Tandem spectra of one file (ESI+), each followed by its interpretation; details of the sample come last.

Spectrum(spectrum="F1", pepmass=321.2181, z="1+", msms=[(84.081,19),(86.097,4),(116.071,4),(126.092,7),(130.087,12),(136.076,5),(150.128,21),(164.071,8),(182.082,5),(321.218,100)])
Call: Best ion formula, uncertain: C18H29N2O3+. Confidence 0.74. Eluted at 3.7 min.
Peak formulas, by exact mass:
84.081 C5H10N+
86.097 C5H12N+
116.071 C5H10NO2+
126.092 C7H12NO+
130.087 C6H12NO2+
136.076 C8H10NO+
150.128 C10H16N+
164.071 C9H10NO2+
182.082 C9H12NO3+
321.218 precursor

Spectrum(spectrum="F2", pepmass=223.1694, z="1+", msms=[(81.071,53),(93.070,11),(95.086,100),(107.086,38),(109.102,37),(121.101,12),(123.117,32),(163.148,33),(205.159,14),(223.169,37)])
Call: Ion formula C14H23O2+; adduct and structure open. Confidence 1.00. Eluted at 3.6 min.
Peak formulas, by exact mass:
81.071 C6H9+
93.070 C7H9+
95.086 C7H11+
107.086 C8H11+
109.102 C8H13+
121.101 C9H13+
123.117 C9H15+
163.148 C12H19+ (loss of C2H4O2)
205.159 C14H21O+ (loss of H2O)
223.169 precursor

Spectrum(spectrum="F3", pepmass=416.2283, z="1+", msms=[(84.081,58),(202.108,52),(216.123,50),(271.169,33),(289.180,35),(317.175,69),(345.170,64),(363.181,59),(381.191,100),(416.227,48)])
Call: Ion formula C20H34NO8+; adduct and structure open. Confidence 0.99. Eluted at 3.6 min.
Peak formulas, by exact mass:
202.108 C9H16NO4+
216.123 C10H18NO4+
271.169 C18H23O2+
289.180 C18H25O3+
317.175 C19H25O4+ (loss of CH9NO4)
345.170 C20H25O5+ (loss of H9NO3)
363.181 C20H27O6+ (loss of 2 H2O + NH3)
381.191 C20H29O7+ (loss of H2O + NH3)
416.227 precursor

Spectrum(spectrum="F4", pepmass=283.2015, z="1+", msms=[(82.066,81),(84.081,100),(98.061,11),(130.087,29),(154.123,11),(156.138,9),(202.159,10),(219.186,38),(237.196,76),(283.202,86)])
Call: Ion formula C15H27N2O3+; adduct and structure open. Likely class: Carboxylic acids and derivatives. Confidence 0.96. Eluted at 3.6 min.
Peak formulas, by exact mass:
82.066 C5H8N+
84.081 C5H10N+
98.061 C5H8NO+
130.087 C6H12NO2+
154.123 C9H16NO+
156.138 C9H18NO+
202.159 C14H20N+ (loss of CH7NO3)
219.186 C14H23N2+ (loss of CH2O2 + H2O)
237.196 C14H25N2O+ (loss of CH2O2)
283.202 precursor

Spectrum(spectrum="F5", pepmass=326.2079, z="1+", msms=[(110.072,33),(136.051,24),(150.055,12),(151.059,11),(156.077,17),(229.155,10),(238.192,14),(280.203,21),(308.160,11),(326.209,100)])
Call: Ion C16H28N3O4+, likely [M+H]+ of C16H27N3O4; structure open. Confidence 0.94. Eluted at 3.5 min.
Peak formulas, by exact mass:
110.072 C5H8N3+
136.051 C6H6N3O+
150.055 C8H8NO2+
156.077 C6H10N3O2+
229.155 C11H21N2O3+ (loss of C5H7NO)
238.192 C13H24N3O+ (loss of C3H4O3)
280.203 C15H26N3O2+ (loss of CH2O2)
326.209 precursor

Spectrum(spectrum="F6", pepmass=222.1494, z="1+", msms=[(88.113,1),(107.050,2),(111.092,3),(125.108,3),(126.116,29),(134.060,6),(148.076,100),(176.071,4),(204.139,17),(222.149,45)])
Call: Ion formula C13H20NO2+; adduct and structure open. Confidence 0.99. Eluted at 3.7 min.
Peak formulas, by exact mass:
134.060 C8H8NO+ (loss of C5H12O)
148.076 C9H10NO+ (loss of C4H10O)
204.139 C13H18NO+ (loss of H2O)
222.149 precursor

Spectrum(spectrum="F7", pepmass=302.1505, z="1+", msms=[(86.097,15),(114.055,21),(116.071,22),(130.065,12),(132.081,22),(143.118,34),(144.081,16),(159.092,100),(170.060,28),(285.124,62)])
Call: Level 3: C16H19N3O3 | [M+H]+ | trp-pro or isomer | NC(Cc1c[nH]c2ccccc12)C(=O)N1CCCC1C(=O)O. (Organic acids and derivatives / Carboxylic acids and derivatives). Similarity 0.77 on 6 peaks. Eluted at 3.5 min.
Peak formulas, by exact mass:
132.081 C9H10N+
144.081 C10H10N+
159.092 C10H11N2+
170.060 C11H8NO+
285.124 C16H17N2O3+ (loss of NH3)

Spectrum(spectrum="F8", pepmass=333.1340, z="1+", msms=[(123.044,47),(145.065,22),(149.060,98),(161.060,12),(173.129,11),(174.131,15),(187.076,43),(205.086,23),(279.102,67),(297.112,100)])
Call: Ion formula C18H21O6+; adduct and structure open. Confidence 1.00. Eluted at 3.8 min.
Peak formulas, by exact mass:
123.044 C7H7O2+
145.065 C10H9O+
149.060 C9H9O2+
161.060 C10H9O2+
187.076 C12H11O2+
205.086 C12H13O3+
279.102 C18H15O3+ (loss of 3 H2O)
297.112 C18H17O4+ (loss of 2 H2O)

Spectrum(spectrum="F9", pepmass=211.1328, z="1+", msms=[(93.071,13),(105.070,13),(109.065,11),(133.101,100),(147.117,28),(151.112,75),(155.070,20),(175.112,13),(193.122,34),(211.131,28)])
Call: Level 2: Jasmonic acid | C12H18O3 | [M+H]+ | C(C(=O)O)C1CCC(=O)C1CC=CCC. Class: Fatty Acyls. Eluted at 3.8 min.
Peak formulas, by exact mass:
93.071 C7H9+
105.070 C8H9+
109.065 C7H9O+
133.101 C10H13+ (loss of C2H6O3)
147.117 C11H15+ (loss of CH2O2 + H2O)
151.112 C10H15O+ (piece *C1CCC(=O)C1CC=CCC)
155.070 C8H11O3+ (piece *CC1C(=O)CCC1CC(=O)O)
175.112 C12H15O+ (loss of 2 H2O)
193.122 C12H17O2+ (loss of H2O)
211.131 precursor

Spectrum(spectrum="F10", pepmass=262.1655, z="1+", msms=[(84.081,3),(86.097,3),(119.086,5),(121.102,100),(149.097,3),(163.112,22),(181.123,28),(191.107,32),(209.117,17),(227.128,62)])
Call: Ion formula C12H24NO5+; adduct and structure open. Confidence 1.00. Eluted at 3.8 min.
Peak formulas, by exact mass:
119.086 C9H11+
121.102 C9H13+
163.112 C11H15O+ (loss of CH9NO4)
181.123 C11H17O2+ (loss of CH7NO3)
191.107 C12H15O2+ (loss of H9NO3)
209.117 C12H17O3+ (loss of 2 H2O + NH3)
227.128 C12H19O4+ (loss of H2O + NH3)

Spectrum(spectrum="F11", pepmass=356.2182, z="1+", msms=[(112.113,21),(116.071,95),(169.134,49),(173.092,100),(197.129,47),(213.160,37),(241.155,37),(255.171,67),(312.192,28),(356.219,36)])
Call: Best ion formula, uncertain: C17H30N3O5+. Confidence 0.54. Eluted at 3.6 min.
Peak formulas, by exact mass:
112.113 C7H14N+
116.071 C5H10NO2+
169.134 C9H17N2O+
173.092 C7H13N2O3+
197.129 C10H17N2O2+
213.160 C11H21N2O2+
241.155 C12H21N2O3+
255.171 C13H23N2O3+
312.192 C15H26N3O4+ (loss of C2H4O)
356.219 precursor

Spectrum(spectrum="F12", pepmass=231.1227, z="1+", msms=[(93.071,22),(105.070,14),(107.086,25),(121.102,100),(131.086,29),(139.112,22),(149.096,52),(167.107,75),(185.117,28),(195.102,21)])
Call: Formula only (level 4): C11H18O5, [M+H]+. Eluted at 3.7 min.
Peak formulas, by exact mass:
93.071 C7H9+
105.070 C8H9+
107.086 C8H11+
121.102 C9H13+
131.086 C10H11+
139.112 C9H15O+ (loss of C2H4O4)
149.096 C10H13O+ (loss of CH6O4)
167.107 C10H15O2+ (loss of CH2O2 + H2O)
185.117 C10H17O3+ (loss of CH2O2)
195.102 C11H15O3+ (loss of 2 H2O)

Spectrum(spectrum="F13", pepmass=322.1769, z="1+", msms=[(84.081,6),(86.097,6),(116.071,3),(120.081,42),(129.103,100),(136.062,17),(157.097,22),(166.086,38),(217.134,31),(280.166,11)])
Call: Ion C16H24N3O4+, likely [M+H]+ of C16H23N3O4; structure open. Confidence 0.97. Eluted at 3.5 min.
Peak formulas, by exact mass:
84.081 C5H10N+
86.097 C5H12N+
120.081 C8H10N+
129.103 C6H13N2O+
157.097 C7H13N2O2+
166.086 C9H12NO2+
217.134 C13H17N2O+
280.166 C14H22N3O3+ (loss of C2H2O)

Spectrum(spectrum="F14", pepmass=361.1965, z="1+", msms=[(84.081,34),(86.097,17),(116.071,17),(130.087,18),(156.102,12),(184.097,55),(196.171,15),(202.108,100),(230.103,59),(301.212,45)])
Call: Best ion formula, uncertain: C16H29N2O7+. Confidence 0.80. Eluted at 3.5 min.
Peak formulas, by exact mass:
84.081 C5H10N+
86.097 C5H12N+
116.071 C5H10NO2+
130.087 C6H12NO2+
156.102 C8H14NO2+
184.097 C9H14NO3+
196.171 C12H22NO+
202.108 C9H16NO4+
230.103 C10H16NO5+

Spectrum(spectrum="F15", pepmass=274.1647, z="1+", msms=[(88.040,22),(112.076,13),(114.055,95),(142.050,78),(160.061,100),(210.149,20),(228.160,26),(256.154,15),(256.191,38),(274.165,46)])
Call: Ion C13H24NO5+, likely [M+H]+ of C13H23NO5; structure open. Likely class: Carboxylic acids and derivatives. Confidence 0.95. Eluted at 3.5 min.
Peak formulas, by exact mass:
88.040 C3H6NO2+
112.076 C6H10NO+
114.055 C5H8NO2+
142.050 C6H8NO3+
160.061 C6H10NO4+
210.149 C12H20NO2+ (loss of CH2O2 + H2O)
228.160 C12H22NO3+ (loss of CH2O2)
256.154 C13H22NO4+ (loss of H2O)
274.165 precursor

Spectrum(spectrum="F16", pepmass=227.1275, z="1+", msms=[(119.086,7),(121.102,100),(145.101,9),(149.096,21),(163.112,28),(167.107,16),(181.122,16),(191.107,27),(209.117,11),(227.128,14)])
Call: Ion formula C12H19O4+; adduct and structure open. Confidence 1.00. Co-elutes with F10, which gives this ion as a fragment: possibly formed in the source. Eluted at 3.8 min.
Peak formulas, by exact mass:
119.086 C9H11+
121.102 C9H13+
145.101 C11H13+ (loss of CH6O4)
149.096 C10H13O+ (loss of C2H6O3)
163.112 C11H15O+ (loss of CH2O2 + H2O)
167.107 C10H15O2+ (loss of C2H4O2)
181.122 C11H17O2+ (loss of CH2O2)
191.107 C12H15O2+ (loss of 2 H2O)
209.117 C12H17O3+ (loss of H2O)
227.128 precursor

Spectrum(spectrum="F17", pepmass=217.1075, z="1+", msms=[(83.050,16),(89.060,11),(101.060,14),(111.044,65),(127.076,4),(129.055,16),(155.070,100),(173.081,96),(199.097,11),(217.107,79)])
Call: Ion formula C10H17O5+; adduct and structure open. Confidence 0.99. Eluted at 3.8 min.
Peak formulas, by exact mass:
83.050 C5H7O+
89.060 C4H9O2+
101.060 C5H9O2+
111.044 C6H7O2+
127.076 C7H11O2+ (loss of C3H6O3)
129.055 C6H9O3+ (loss of C4H8O2)
155.070 C8H11O3+ (loss of C2H6O2)
173.081 C8H13O4+ (loss of C2H4O)
199.097 C10H15O4+ (loss of H2O)
217.107 precursor

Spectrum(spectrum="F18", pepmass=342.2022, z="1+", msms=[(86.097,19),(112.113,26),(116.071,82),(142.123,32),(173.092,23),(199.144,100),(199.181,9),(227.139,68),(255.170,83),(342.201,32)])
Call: Ion C16H28N3O5+, likely [M+H]+ of C16H27N3O5; structure open. Confidence 0.77. Eluted at 3.6 min.
Peak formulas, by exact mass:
86.097 C5H12N+
112.113 C7H14N+
116.071 C5H10NO2+
142.123 C8H16NO+
173.092 C7H13N2O3+
199.144 C10H19N2O2+
199.181 C11H23N2O+
227.139 C11H19N2O3+
255.170 C13H23N2O3+ (loss of C3H5NO2)
342.201 precursor

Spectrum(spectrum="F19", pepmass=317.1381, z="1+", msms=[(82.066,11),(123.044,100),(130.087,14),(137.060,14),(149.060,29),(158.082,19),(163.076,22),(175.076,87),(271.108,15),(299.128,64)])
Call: Ion formula C18H21O5+; adduct and structure open. Confidence 1.00. Eluted at 3.6 min.
Peak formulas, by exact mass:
123.044 C7H7O2+
137.060 C8H9O2+
149.060 C9H9O2+
163.076 C10H11O2+
175.076 C11H11O2+
299.128 C18H19O4+ (loss of H2O)

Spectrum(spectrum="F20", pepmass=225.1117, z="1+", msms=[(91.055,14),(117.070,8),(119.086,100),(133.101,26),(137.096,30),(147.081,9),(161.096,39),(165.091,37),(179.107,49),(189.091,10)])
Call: Ion formula C12H17O4+; adduct and structure open. Confidence 1.00. Eluted at 3.8 min.
Peak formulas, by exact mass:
91.055 C7H7+
117.070 C9H9+
119.086 C9H11+
133.101 C10H13+ (loss of C2H4O4)
137.096 C9H13O+ (loss of C3H4O3)
147.081 C10H11O+ (loss of C2H6O3)
161.096 C11H13O+ (loss of CH2O2 + H2O)
165.091 C10H13O2+ (loss of C2H4O2)
179.107 C11H15O2+ (loss of CH2O2)
189.091 C12H13O2+ (loss of 2 H2O)

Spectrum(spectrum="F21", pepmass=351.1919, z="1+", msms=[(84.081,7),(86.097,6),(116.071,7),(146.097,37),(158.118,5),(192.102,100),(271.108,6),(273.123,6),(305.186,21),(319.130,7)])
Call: Ion C18H27N2O5+, likely [M+H]+ of C18H26N2O5; structure open. Likely class: Carboxylic acids and derivatives. Confidence 0.95. Eluted at 3.8 min.
Chance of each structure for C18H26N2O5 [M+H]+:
CC(C)CC(NC(=O)C(C)NC(Cc1ccccc1)C(=O)O)C(=O)O (in silico) 7%
CCC(C)C(NC(=O)C(C)NC(Cc1ccccc1)C(=O)O)C(=O)O (in silico) 6%
not listed 87%
Peak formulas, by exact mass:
84.081 C5H10N+
86.097 C5H12N+
116.071 C5H10NO2+
146.097 C10H12N+
158.118 C8H16NO2+
192.102 C11H14NO2+
271.108 C15H15N2O3+ (loss of C3H12O2)
273.123 C15H17N2O3+ (loss of C3H10O2)
305.186 C17H25N2O3+ (loss of CH2O2)

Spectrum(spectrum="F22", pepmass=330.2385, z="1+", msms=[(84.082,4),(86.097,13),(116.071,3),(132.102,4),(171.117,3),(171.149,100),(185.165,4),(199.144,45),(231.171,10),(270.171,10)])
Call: Ion C16H32N3O4+, likely [M+H]+ of C16H31N3O4; structure open. Confidence 0.99. Eluted at 3.5 min.
Peak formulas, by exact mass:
84.082 C5H10N+
86.097 C5H12N+
171.149 C9H19N2O+
199.144 C10H19N2O2+
231.171 C11H23N2O3+ (loss of C5H9NO)
270.171 C14H24NO4+ (loss of C2H8N2)

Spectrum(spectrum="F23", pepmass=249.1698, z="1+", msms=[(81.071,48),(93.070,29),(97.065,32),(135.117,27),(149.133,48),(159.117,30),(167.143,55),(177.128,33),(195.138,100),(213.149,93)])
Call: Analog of FA 13:1;O3; mass difference -12.0000, -C. Likely C12H24O5, observed as [M+H]+. Treat the relationship as a lead only. Eluted at 3.8 min.
Peak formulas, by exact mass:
81.071 C6H9+
93.070 C7H9+
135.117 C10H15+
149.133 C11H17+
159.117 C12H15+ (loss of H10O5)
167.143 C11H19O+ (loss of CH6O4)
177.128 C12H17O+ (loss of H8O4)
195.138 C12H19O2+ (loss of 3 H2O)
213.149 C12H21O3+ (loss of 2 H2O)

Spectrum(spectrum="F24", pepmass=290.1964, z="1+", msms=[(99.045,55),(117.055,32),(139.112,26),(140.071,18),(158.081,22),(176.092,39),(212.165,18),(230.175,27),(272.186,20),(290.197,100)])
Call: Ion formula C14H28NO5+; adduct and structure open. Confidence 0.95. Eluted at 3.7 min.
Peak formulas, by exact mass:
99.045 C5H7O2+
117.055 C5H9O3+
139.112 C9H15O+
140.071 C7H10NO2+
158.081 C7H12NO3+
176.092 C7H14NO4+
212.165 C12H22NO2+ (loss of C2H6O3)
230.175 C12H24NO3+ (loss of C2H4O2)
272.186 C14H26NO4+ (loss of H2O)
290.197 precursor

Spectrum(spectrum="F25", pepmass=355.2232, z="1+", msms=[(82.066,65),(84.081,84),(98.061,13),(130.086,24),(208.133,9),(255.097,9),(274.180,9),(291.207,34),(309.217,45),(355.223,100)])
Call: Formula only (level 4): C18H30N2O5, [M+H]+. Eluted at 3.6 min.
Peak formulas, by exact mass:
82.066 C5H8N+
84.081 C5H10N+
98.061 C5H8NO+
130.086 C6H12NO2+
208.133 C12H18NO2+
255.097 C11H15N2O5+
274.180 C17H24NO2+ (loss of CH7NO3)
291.207 C17H27N2O2+ (loss of CH2O2 + H2O)
309.217 C17H29N2O3+ (loss of CH2O2)
355.223 precursor

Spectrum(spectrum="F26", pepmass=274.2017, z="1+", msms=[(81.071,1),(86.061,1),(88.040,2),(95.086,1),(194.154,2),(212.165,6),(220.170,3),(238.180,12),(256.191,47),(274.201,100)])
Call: Ion C14H28NO4+, likely [M+H]+ of C14H27NO4; structure open. Confidence 0.96. Eluted at 3.5 min.
Peak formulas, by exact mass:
88.040 C3H6NO2+
212.165 C12H22NO2+ (loss of C2H6O2)
220.170 C14H22NO+ (loss of 3 H2O)
238.180 C14H24NO2+ (loss of 2 H2O)
256.191 C14H26NO3+ (loss of H2O)
274.201 precursor

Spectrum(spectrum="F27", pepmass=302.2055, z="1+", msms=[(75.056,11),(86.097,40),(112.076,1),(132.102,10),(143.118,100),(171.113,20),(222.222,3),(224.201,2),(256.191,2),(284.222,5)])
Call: Ion C14H28N3O4+, likely [M+H]+ of C14H27N3O4; structure open. Confidence 0.98. Eluted at 3.7 min.
Chance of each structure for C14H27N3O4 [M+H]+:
Gly-Ile-Ile, CCC(C)C(NC(=O)C(NC(=O)CN)C(C)CC)C(=O)O 17%
Gly-Leu-Ile, CCC(C)C(NC(=O)C(CC(C)C)NC(=O)CN)C(=O)O 5%
Gly-Ile-Leu, CCC(C)C(NC(=O)CN)C(=O)NC(CC(C)C)C(=O)O 4%
not listed 74%
Peak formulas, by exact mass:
75.056 C2H7N2O+
86.097 C5H12N+
132.102 C6H14NO2+
143.118 C7H15N2O+
171.113 C8H15N2O2+

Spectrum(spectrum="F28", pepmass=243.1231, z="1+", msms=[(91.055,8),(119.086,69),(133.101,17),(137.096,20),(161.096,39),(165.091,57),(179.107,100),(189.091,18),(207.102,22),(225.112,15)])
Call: Ion C12H19O5+, likely [M+H]+ of C12H18O5; structure open. Confidence 0.89. Eluted at 3.8 min.
Peak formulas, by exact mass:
91.055 C7H7+
119.086 C9H11+
133.101 C10H13+
137.096 C9H13O+
161.096 C11H13O+ (loss of CH6O4)
165.091 C10H13O2+ (loss of C2H6O3)
179.107 C11H15O2+ (loss of CH2O2 + H2O)
189.091 C12H13O2+ (loss of 3 H2O)
207.102 C12H15O3+ (loss of 2 H2O)
225.112 C12H17O4+ (loss of H2O)

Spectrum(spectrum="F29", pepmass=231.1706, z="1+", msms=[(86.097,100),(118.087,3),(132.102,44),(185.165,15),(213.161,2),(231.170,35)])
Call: Ion C11H23N2O3+, likely [M+H]+ of C11H22N2O3; structure open. Likely class: Carboxylic acids and derivatives. Confidence 0.92. Eluted at 3.7 min.
Chance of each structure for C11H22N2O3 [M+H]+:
4-methyl-2-(2-methylpropylcarbamoylamino)pentanoic acid, CC(C)CNC(=O)NC(CC(C)C)C(=O)O 7%
2-(3-isobutylureido)-3-methylpentanoic acid, CCC(C)C(NC(=O)NCC(C)C)C(=O)O 5%
not listed 88%
Peak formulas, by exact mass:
86.097 C5H12N+
132.102 C6H14NO2+ (loss of C5H9NO)
185.165 C10H21N2O+ (loss of CH2O2)
231.170 precursor

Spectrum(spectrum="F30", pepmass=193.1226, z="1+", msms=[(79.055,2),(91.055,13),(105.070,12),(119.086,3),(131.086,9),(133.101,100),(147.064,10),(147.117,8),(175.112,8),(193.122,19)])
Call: Ion formula C12H17O2+; adduct and structure open. Confidence 1.00. Eluted at 3.5 min.
Peak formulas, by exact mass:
91.055 C7H7+
105.070 C8H9+ (loss of C4H8O2)
131.086 C10H11+ (loss of C2H6O2)
133.101 C10H13+ (loss of C2H4O2)
147.117 C11H15+ (loss of CH2O2)
175.112 C12H15O+ (loss of H2O)
193.122 precursor

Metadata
Source: Mus musculus
Instrument: Q Exactive
Preparation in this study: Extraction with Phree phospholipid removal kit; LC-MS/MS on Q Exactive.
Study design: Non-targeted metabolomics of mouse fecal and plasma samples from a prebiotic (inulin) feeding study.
Run details: material: feces; extract: Phree phospholipid removal kit; treatment: inulin prebiotic
Study: Plasma and Fecal Samples
Repository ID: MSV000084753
